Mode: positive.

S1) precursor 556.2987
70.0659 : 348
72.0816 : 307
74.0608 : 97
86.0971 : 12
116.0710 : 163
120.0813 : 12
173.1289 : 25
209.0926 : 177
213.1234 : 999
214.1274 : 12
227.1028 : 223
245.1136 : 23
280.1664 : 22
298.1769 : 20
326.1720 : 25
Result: Composition C25H42N5O9+; not identified further. Likely class: Polypeptides. RT = 10.5 min.
Annotated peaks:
70.0659 = C4H8N+
72.0816 = C4H10N+
74.0608 = C3H8NO+
116.0710 = C5H10NO2+
209.0926 = C10H13N2O3+
213.1234 = C8H15N5O2+•
227.1028 = C8H13N5O3+•

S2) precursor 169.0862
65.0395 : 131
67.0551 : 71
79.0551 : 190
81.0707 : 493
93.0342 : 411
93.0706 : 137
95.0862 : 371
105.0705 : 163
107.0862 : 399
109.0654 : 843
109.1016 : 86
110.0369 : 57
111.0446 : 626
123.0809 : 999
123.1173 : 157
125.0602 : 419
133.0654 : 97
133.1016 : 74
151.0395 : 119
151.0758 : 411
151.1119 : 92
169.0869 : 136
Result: Composition C9H13O3+; not identified further. RT = 10.5 min.
Annotated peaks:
65.0395 = C5H5+
67.0551 = C5H7+
79.0551 = C6H7+ (C3H6O3 lost)
81.0707 = C6H9+ (C3H4O3 lost)
93.0342 = C6H5O+ (C3H8O2 lost)
93.0706 = C7H9+ (C2H4O3 lost)
95.0862 = C7H11+ (C2H2O3 lost)
105.0705 = C8H9+ (CH2O2 + H2O lost)
107.0862 = C8H11+ (CH2O3 lost)
109.0654 = C7H9O+ (C2H4O2 lost)
111.0446 = C6H7O2+ (C3H6O lost)
123.0809 = C8H11O+ (CH2O2 lost)
125.0602 = C7H9O2+ (C2H4O lost)
133.0654 = C9H9O+ (2 H2O lost)
151.0758 = C9H11O2+ (H2O lost)
169.0869 = C9H13O3+ (precursor)
Structure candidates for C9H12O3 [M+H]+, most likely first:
3-methyl-2-(3-oxobutyl)-2H-furan-5-one, CC(=O)CCC1OC(=O)C=C1C: 9%
Epoxyoxophorone, CC1(C)CC(=O)C2OC2(C)C1=O: 4%
2-(3-oxobutyl)cyclopentane-1,3-dione, CC(=O)CCC1C(=O)CCC1=O: 3%
CC(=O)CCC1=C(C)COC1=O (in silico): 3%
other: 81%

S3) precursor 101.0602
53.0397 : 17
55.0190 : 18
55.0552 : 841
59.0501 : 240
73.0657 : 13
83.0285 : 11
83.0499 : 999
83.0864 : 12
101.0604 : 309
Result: Composition C5H9O2+; not identified further. Likely class: Lactones. May be an in-source fragment. RT = 10.5 min.
Annotated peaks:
55.0552 = C4H7+ (CH2O2 lost)
59.0501 = C3H7O+ (C2H2O lost)
83.0499 = C5H7O+ (H2O lost)
101.0604 = C5H9O2+ (precursor)

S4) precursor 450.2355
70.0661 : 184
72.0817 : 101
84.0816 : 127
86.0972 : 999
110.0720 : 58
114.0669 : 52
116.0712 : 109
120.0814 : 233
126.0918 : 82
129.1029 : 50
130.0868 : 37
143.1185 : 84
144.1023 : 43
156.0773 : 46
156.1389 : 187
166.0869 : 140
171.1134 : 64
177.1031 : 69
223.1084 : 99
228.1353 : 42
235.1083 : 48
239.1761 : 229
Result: Composition C21H32N5O6+; not identified further. Likely class: Polypeptides. RT = 10.5 min.
Annotated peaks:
70.0661 = C4H8N+
72.0817 = C4H10N+
84.0816 = C5H10N+
86.0972 = C5H12N+
110.0720 = C5H8N3+
114.0669 = C4H8N3O+
116.0712 = C5H10NO2+
120.0814 = C8H10N+
126.0918 = C7H12NO+
129.1029 = C6H13N2O+
143.1185 = C7H15N2O+
144.1023 = C7H14NO2+
156.0773 = C6H10N3O2+
156.1389 = C9H18NO+
166.0869 = C9H12NO2+
171.1134 = C8H15N2O2+
177.1031 = C10H13N2O+
223.1084 = C11H15N2O3+
228.1353 = C10H18N3O3+
235.1083 = C12H15N2O3+
239.1761 = C13H23N2O2+

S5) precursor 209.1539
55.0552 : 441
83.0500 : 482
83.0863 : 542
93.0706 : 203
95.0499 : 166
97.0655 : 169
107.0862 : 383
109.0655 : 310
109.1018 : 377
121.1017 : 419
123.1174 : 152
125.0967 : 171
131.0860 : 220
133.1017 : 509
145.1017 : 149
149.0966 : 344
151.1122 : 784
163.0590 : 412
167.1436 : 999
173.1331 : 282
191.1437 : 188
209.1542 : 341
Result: Composition C13H21O2+; not identified further. RT = 10.5 min.
Annotated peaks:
55.0552 = C4H7+
83.0500 = C5H7O+
83.0863 = C6H11+
93.0706 = C7H9+
95.0499 = C6H7O+
97.0655 = C6H9O+
107.0862 = C8H11+
109.0655 = C7H9O+
109.1018 = C8H13+
121.1017 = C9H13+ (C4H8O2 lost)
123.1174 = C9H15+ (C4H6O2 lost)
125.0967 = C8H13O+ (C5H8O lost)
131.0860 = C10H11+ (C3H10O2 lost)
133.1017 = C10H13+ (C3H8O2 lost)
145.1017 = C11H13+ (C2H8O2 lost)
149.0966 = C10H13O+ (C3H8O lost)
151.1122 = C10H15O+ (C3H6O lost)
167.1436 = C11H19O+ (C2H2O lost)
173.1331 = C13H17+ (2 H2O lost)
191.1437 = C13H19O+ (H2O lost)
209.1542 = C13H21O2+ (precursor)

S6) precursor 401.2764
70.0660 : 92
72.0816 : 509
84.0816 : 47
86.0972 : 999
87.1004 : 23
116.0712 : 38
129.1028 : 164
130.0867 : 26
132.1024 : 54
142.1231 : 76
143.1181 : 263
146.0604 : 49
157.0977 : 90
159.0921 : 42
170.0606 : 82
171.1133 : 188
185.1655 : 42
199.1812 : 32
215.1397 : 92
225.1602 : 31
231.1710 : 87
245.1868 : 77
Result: C19H37N4O5+; most likely C19H36N4O5 as [M+H]+. No structure assigned. Likely class: Polypeptides. RT = 10.6 min.
Annotated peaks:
70.0660 = C4H8N+
72.0816 = C4H10N+
84.0816 = C5H10N+
86.0972 = C5H12N+
129.1028 = C6H13N2O+
132.1024 = C6H14NO2+
142.1231 = C8H16NO+
143.1181 = C7H15N2O+
146.0604 = C9H8NO+
157.0977 = C7H13N2O2+
159.0921 = C10H11N2+
170.0606 = C11H8NO+
171.1133 = C8H15N2O2+
185.1655 = C10H21N2O+
215.1397 = C10H19N2O3+
231.1710 = C11H23N2O3+
245.1868 = C12H25N2O3+

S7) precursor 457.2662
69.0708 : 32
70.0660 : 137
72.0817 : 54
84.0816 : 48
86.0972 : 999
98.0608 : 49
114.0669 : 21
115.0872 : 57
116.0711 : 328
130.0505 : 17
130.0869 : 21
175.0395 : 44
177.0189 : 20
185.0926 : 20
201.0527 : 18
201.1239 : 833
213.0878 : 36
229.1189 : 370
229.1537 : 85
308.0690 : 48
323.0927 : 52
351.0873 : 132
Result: C21H37N4O7+; most likely C21H36N4O7 as [M+H]+. No structure assigned. RT = 10.6 min.
Annotated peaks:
70.0660 = C4H8N+
72.0817 = C4H10N+
84.0816 = C5H10N+
86.0972 = C5H12N+
98.0608 = C5H8NO+
115.0872 = C5H11N2O+
116.0711 = C5H10NO2+
175.0395 = C10H7O3+
201.1239 = C9H17N2O3+
229.1189 = C10H17N2O4+

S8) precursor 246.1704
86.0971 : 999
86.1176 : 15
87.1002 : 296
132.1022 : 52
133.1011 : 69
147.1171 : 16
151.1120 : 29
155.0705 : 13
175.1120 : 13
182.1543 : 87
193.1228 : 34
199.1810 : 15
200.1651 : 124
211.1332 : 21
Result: Composition C12H24NO4+; not identified further. Likely class: Carboxylic acids and derivatives. RT = 10.7 min.
Annotated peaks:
86.0971 = C5H12N+
132.1022 = C6H14NO2+
133.1011 = C10H13+
182.1543 = C11H20NO+ (CH2O2 + H2O lost)
200.1651 = C11H22NO2+ (CH2O2 lost)

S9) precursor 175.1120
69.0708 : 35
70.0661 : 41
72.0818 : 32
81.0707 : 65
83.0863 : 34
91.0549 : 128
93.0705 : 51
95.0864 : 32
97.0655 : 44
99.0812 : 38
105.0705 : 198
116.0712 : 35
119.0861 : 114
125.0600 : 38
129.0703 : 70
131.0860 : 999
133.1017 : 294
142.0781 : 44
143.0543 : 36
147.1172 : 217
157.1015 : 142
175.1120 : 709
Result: Composition C12H15O+; not identified further. RT = 10.7 min.
Annotated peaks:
81.0707 = C6H9+ (C6H6O lost)
91.0549 = C7H7+ (C5H8O lost)
93.0705 = C7H9+ (C5H6O lost)
97.0655 = C6H9O+ (C6H6 lost)
105.0705 = C8H9+ (C4H6O lost)
119.0861 = C9H11+ (C3H4O lost)
129.0703 = C10H9+ (C2H6O lost)
131.0860 = C10H11+ (C2H4O lost)
133.1017 = C10H13+ (C2H2O lost)
147.1172 = C11H15+ (CO lost)
157.1015 = C12H13+ (H2O lost)
175.1120 = C12H15O+ (precursor)

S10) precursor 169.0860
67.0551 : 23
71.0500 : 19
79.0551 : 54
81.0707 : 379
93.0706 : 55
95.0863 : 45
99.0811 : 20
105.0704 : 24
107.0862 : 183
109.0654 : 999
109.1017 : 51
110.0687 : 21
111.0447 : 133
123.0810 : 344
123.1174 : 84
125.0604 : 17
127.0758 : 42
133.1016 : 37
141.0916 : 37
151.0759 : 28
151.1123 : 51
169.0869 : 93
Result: Composition C9H13O3+; not identified further. May be an in-source fragment. RT = 10.8 min.
Annotated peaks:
79.0551 = C6H7+ (C3H6O3 lost)
81.0707 = C6H9+ (C3H4O3 lost)
93.0706 = C7H9+ (C2H4O3 lost)
95.0863 = C7H11+ (C2H2O3 lost)
107.0862 = C8H11+ (CH2O3 lost)
109.0654 = C7H9O+ (C2H4O2 lost)
111.0447 = C6H7O2+ (C3H6O lost)
123.0810 = C8H11O+ (CH2O2 lost)
127.0758 = C7H11O2+ (C2H2O lost)
169.0869 = C9H13O3+ (precursor)

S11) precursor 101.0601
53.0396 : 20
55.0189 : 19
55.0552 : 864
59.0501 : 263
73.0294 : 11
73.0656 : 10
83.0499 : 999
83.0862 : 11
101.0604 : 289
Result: Composition C5H9O2+; not identified further. Likely class: Lactones. RT = 10.8 min.
Annotated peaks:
55.0552 = C4H7+ (CH2O2 lost)
59.0501 = C3H7O+ (C2H2O lost)
83.0499 = C5H7O+ (H2O lost)
101.0604 = C5H9O2+ (precursor)

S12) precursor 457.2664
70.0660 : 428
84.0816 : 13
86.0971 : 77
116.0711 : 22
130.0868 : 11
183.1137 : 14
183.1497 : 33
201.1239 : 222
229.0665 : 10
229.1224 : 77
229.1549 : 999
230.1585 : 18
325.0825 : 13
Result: Composition C21H37N4O7+; not identified further. Likely class: Polypeptides. RT = 10.8 min.
Annotated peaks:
70.0660 = C4H8N+
86.0971 = C5H12N+
201.1239 = C9H17N2O3+
229.1549 = C11H21N2O3+

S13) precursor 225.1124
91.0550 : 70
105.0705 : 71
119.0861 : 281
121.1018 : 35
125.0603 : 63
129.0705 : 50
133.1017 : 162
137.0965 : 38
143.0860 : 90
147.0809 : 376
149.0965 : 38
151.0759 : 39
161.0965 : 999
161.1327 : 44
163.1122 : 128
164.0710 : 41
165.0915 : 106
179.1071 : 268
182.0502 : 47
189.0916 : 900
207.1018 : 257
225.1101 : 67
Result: Composition C12H17O4+; not identified further. RT = 10.8 min.
Annotated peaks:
91.0550 = C7H7+
105.0705 = C8H9+
119.0861 = C9H11+
125.0603 = C7H9O2+
129.0705 = C10H9+ (C2H8O4 lost)
133.1017 = C10H13+ (C2H4O4 lost)
143.0860 = C11H11+ (CH6O4 lost)
147.0809 = C10H11O+ (C2H6O3 lost)
161.0965 = C11H13O+ (CH2O2 + H2O lost)
163.1122 = C11H15O+ (CH2O3 lost)
165.0915 = C10H13O2+ (C2H4O2 lost)
179.1071 = C11H15O2+ (CH2O2 lost)
189.0916 = C12H13O2+ (2 H2O lost)
207.1018 = C12H15O3+ (H2O lost)

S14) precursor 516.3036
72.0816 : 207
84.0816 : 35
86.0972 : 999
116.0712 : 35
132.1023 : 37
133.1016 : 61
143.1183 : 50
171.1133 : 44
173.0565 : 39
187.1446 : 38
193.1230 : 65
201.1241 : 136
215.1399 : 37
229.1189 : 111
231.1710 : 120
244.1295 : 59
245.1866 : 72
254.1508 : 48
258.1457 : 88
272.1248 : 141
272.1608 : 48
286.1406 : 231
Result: C23H42N5O8+; most likely C23H41N5O8 as [M+H]+. No structure assigned. RT = 10.9 min.
Annotated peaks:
72.0816 = C4H10N+
86.0972 = C5H12N+
133.1016 = C10H13+
143.1183 = C7H15N2O+
171.1133 = C8H15N2O2+
193.1230 = C12H17O2+
201.1241 = C9H17N2O3+
229.1189 = C10H17N2O4+
231.1710 = C11H23N2O3+
244.1295 = C10H18N3O4+
245.1866 = C12H25N2O3+
254.1508 = C12H20N3O3+
258.1457 = C11H20N3O4+
272.1248 = C11H18N3O5+
272.1608 = C12H22N3O4+
286.1406 = C12H20N3O5+

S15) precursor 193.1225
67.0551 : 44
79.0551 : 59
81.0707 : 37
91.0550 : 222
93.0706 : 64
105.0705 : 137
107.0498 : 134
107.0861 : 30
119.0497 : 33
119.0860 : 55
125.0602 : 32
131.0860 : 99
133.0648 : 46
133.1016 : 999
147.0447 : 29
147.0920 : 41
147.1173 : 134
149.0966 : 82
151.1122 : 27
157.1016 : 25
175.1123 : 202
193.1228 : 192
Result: Composition C12H17O2+; not identified further. RT = 10.9 min.
Annotated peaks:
67.0551 = C5H7+
79.0551 = C6H7+
91.0550 = C7H7+
93.0706 = C7H9+
105.0705 = C8H9+ (C4H8O2 lost)
107.0498 = C7H7O+ (C5H10O lost)
119.0860 = C9H11+ (C3H6O2 lost)
131.0860 = C10H11+ (C2H6O2 lost)
133.0648 = C9H9O+ (C3H8O lost)
133.1016 = C10H13+ (C2H4O2 lost)
147.1173 = C11H15+ (CH2O2 lost)
149.0966 = C10H13O+ (C2H4O lost)
175.1123 = C12H15O+ (H2O lost)
193.1228 = C12H17O2+ (precursor)

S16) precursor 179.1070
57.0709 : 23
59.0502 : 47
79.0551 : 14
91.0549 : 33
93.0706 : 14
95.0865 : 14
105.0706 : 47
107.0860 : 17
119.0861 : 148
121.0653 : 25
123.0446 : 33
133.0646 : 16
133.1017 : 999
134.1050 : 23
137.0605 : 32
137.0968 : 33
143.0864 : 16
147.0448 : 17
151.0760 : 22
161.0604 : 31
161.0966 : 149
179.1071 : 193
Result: Composition C11H15O2+; not identified further. RT = 10.9 min.
Annotated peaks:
59.0502 = C3H7O+
105.0706 = C8H9+ (C3H6O2 lost)
119.0861 = C9H11+ (C2H4O2 lost)
133.1017 = C10H13+ (CH2O2 lost)
161.0966 = C11H13O+ (H2O lost)
179.1071 = C11H15O2+ (precursor)

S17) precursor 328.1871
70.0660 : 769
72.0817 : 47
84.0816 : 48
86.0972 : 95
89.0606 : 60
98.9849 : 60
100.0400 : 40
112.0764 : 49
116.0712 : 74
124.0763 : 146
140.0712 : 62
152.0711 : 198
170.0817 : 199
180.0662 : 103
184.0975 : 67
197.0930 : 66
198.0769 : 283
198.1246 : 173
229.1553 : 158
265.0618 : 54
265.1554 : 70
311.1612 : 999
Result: Composition C15H26N3O5+; not identified further. RT = 10.9 min.
Annotated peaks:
70.0660 = C4H8N+
72.0817 = C4H10N+
84.0816 = C5H10N+
86.0972 = C5H12N+
89.0606 = C4H9O2+
112.0764 = C6H10NO+
116.0712 = C5H10NO2+
124.0763 = C7H10NO+
140.0712 = C7H10NO2+
152.0711 = C8H10NO2+
170.0817 = C8H12NO3+
180.0662 = C9H10NO3+
184.0975 = C9H14NO3+
197.0930 = C9H13N2O3+
198.0769 = C9H12NO4+
198.1246 = C9H16N3O2+
229.1553 = C11H21N2O3+ (C4H5NO2 lost)
265.1554 = C14H21N2O3+ (CH5NO2 lost)
311.1612 = C15H23N2O5+ (NH3 lost)

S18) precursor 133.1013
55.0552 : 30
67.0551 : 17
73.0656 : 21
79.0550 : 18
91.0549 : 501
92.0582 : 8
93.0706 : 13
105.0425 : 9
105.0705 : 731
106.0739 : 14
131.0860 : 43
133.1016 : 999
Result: Composition C10H13+; not identified further. RT = 10.9 min.
Annotated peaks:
55.0552 = C4H7+ (C6H6 lost)
91.0549 = C7H7+ (C3H6 lost)
105.0705 = C8H9+ (C2H4 lost)
133.1016 = C10H13+ (precursor)

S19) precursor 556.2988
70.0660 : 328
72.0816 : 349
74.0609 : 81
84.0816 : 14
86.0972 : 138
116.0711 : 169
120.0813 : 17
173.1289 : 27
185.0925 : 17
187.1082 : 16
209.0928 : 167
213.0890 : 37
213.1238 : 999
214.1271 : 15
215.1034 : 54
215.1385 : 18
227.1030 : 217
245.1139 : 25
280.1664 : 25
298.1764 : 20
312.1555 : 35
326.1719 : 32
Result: C25H42N5O9+; most likely C25H41N5O9 as [M+H]+. No structure assigned. Likely class: Polypeptides. RT = 11.0 min.
Annotated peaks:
70.0660 = C4H8N+
72.0816 = C4H10N+
74.0609 = C3H8NO+
86.0972 = C5H12N+
116.0711 = C5H10NO2+
209.0928 = C10H13N2O3+
213.1238 = C10H17N2O3+
215.1034 = C9H15N2O4+
227.1030 = C10H15N2O4+
Structure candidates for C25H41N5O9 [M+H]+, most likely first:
CC(=O)NC(C(=O)NC(C(=O)NC(C(=O)N1CCCC1C(=O)N1CCCC1C(=O)O)C(C)C)C(C)O)C(C)O (in silico): 20%
other: 80%

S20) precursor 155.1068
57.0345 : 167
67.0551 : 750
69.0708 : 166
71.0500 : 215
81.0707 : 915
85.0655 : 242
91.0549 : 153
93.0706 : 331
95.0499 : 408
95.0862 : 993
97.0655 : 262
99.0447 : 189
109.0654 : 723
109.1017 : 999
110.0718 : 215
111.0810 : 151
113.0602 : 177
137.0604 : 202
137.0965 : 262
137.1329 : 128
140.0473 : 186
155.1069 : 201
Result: C9H15O2+; most likely C9H14O2 as [M+H]+. No structure assigned. RT = 11.0 min.
Annotated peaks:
57.0345 = C3H5O+ (C6H10O lost)
67.0551 = C5H7+ (C4H8O2 lost)
69.0708 = C5H9+ (C4H6O2 lost)
71.0500 = C4H7O+ (C5H8O lost)
81.0707 = C6H9+ (C3H6O2 lost)
85.0655 = C5H9O+ (C4H6O lost)
91.0549 = C7H7+ (C2H8O2 lost)
93.0706 = C7H9+ (C2H6O2 lost)
95.0499 = C6H7O+ (C3H8O lost)
95.0862 = C7H11+ (C2H4O2 lost)
97.0655 = C6H9O+ (C3H6O lost)
99.0447 = C5H7O2+ (C4H8 lost)
109.0654 = C7H9O+ (C2H6O lost)
109.1017 = C8H13+ (CH2O2 lost)
111.0810 = C7H11O+ (C2H4O lost)
113.0602 = C6H9O2+ (C3H6 lost)
137.0965 = C9H13O+ (H2O lost)
155.1069 = C9H15O2+ (precursor)
Structure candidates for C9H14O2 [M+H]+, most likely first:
5-pent-1-enyloxolan-2-one, CCCC=CC1CCC(=O)O1: 21%
other: 79%

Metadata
Sample origin: Mus musculus
Instrument: Q-Exactive
Study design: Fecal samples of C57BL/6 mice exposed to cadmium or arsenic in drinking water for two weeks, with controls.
Medium: drinking water
Strain: C57BL/6
Method: nanoLC Q-Exactive positive DDA
Material: feces
Time: 2 weeks exposure
Dataset: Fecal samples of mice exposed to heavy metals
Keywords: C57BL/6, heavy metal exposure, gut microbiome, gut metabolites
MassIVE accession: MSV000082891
